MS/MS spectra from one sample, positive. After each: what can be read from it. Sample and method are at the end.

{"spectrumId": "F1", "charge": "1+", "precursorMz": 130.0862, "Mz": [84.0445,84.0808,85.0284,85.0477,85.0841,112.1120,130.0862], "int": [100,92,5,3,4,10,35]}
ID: Ion formula C6H12NO2+; adduct and structure open. Likely class: Carboxylic acids and derivatives. RT = 0.2 min.
Assigned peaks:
  84.0445 = C4H6NO+
  84.0808 = C5H10N+
  85.0284 = C4H5O2+
  130.0862 = precursor

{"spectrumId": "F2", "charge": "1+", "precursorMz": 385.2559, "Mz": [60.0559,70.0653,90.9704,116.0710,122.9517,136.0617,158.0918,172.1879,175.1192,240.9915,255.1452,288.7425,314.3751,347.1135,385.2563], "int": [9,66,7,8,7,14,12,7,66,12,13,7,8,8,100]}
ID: Ile-Pro-Arg, CCC(C)C(N)C(=O)N1CCCC1C(=O)NC(CCCN=C(N)N)C(=O)O or a close isomer (C17H32N6O4, [M+H]+). Likely class: Polypeptides. RT = 0.4 min.
Possible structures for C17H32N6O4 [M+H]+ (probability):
  leucylprolylarginine, CC(C)CC(N)C(=O)N1CCCC1C(=O)NC(CCCN=C(N)N)C(=O)O 26%
  Ile-Pro-Arg, CCC(C)C(N)C(=O)N1CCCC1C(=O)NC(CCCN=C(N)N)C(=O)O 16%
  none of these 58%
Assigned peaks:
  70.0653 = C4H8N+
  116.0710 = C5H10NO2+
  136.0617 = C5H6N5+
  158.0918 = C6H12N3O2+
  175.1192 = C6H15N4O2+
  255.1452 = C11H19N4O3+
  385.2563 = precursor

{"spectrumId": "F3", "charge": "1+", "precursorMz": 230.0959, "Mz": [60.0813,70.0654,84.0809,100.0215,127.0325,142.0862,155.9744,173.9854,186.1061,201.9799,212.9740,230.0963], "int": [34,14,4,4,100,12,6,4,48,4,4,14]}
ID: Ion formula C9H16N3O2S+; adduct and structure open. Likely class: Carboxylic acids and derivatives. RT = 0.3 min.
Assigned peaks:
  60.0813 = C3H10N+
  70.0654 = C4H8N+
  127.0325 = C5H7N2S+
  142.0862 = C7H12NO2+
  186.1061 = C8H16N3S+
  230.0963 = precursor

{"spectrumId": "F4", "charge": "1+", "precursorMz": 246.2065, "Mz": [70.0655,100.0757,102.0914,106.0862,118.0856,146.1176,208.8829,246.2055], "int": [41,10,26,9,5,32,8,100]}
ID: Ion formula C13H28NO3+; adduct and structure open. RT = 0.4 min.
Assigned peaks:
  70.0655 = C4H8N+
  100.0757 = C5H10NO+
  102.0914 = C5H12NO+
  106.0862 = C4H12NO2+
  118.0856 = C5H12NO2+
  146.1176 = C7H16NO2+
  246.2055 = precursor

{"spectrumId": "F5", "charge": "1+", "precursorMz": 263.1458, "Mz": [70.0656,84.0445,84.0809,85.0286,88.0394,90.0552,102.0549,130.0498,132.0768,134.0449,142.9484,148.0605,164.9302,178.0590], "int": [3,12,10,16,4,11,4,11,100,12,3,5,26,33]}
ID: Ion formula C8H19N6O4+; adduct and structure open. Likely class: Carboxylic acids and derivatives. RT = 0.3 min.
Assigned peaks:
  84.0445 = C4H6NO+
  84.0809 = C5H10N+
  85.0286 = C4H5O2+
  88.0394 = C3H6NO2+
  90.0552 = C3H8NO2+
  130.0498 = C5H8NO3+
  132.0768 = C4H10N3O2+
  134.0449 = C4H8NO4+
  148.0605 = C5H10NO4+

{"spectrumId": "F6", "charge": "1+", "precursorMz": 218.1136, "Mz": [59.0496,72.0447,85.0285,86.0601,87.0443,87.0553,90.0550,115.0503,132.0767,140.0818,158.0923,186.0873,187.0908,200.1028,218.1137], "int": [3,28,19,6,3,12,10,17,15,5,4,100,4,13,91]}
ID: Ion formula C8H16N3O4+; adduct and structure open. Likely class: Carboxylic acids and derivatives. RT = 0.3 min.
Assigned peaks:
  72.0447 = C3H6NO+
  85.0285 = C4H5O2+
  86.0601 = C4H8NO+
  87.0553 = C3H7N2O+
  90.0550 = C3H8NO2+
  115.0503 = C4H7N2O2+
  132.0767 = C4H10N3O2+
  140.0818 = C6H10N3O+
  186.0873 = C7H12N3O3+
  200.1028 = C8H14N3O3+
  218.1137 = precursor

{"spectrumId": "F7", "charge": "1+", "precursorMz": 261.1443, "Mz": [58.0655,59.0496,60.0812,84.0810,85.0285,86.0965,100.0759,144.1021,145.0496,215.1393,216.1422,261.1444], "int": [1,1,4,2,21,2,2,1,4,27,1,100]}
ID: Ion formula C11H21N2O5+; adduct and structure open. RT = 0.4 min.
Assigned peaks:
  58.0655 = C3H8N+
  59.0496 = C3H7O+
  60.0812 = C3H10N+
  84.0810 = C5H10N+
  85.0285 = C4H5O2+
  86.0965 = C5H12N+
  100.0759 = C5H10NO+
  144.1021 = C7H14NO2+
  145.0496 = C6H9O4+
  215.1393 = C10H19N2O3+
  261.1444 = precursor

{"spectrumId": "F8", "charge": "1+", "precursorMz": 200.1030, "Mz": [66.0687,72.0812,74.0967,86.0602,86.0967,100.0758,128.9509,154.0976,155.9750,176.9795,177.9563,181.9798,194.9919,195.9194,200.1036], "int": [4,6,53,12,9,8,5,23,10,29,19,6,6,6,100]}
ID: Ion formula C8H14N3O3+; adduct and structure open. Possibly formed in the source. RT = 0.5 min.
Assigned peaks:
  72.0812 = C4H10N+
  74.0967 = C4H12N+
  86.0602 = C4H8NO+
  86.0967 = C5H12N+
  100.0758 = C5H10NO+
  154.0976 = C7H12N3O+
  200.1036 = precursor

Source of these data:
Organism or sample type: Mus musculus
MS platform: Q Exactive
Preparation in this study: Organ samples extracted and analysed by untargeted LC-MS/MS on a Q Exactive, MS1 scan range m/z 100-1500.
Sex: female
Study: ABX 3D Mouse Plates 22-28
Keywords: 3DMouse
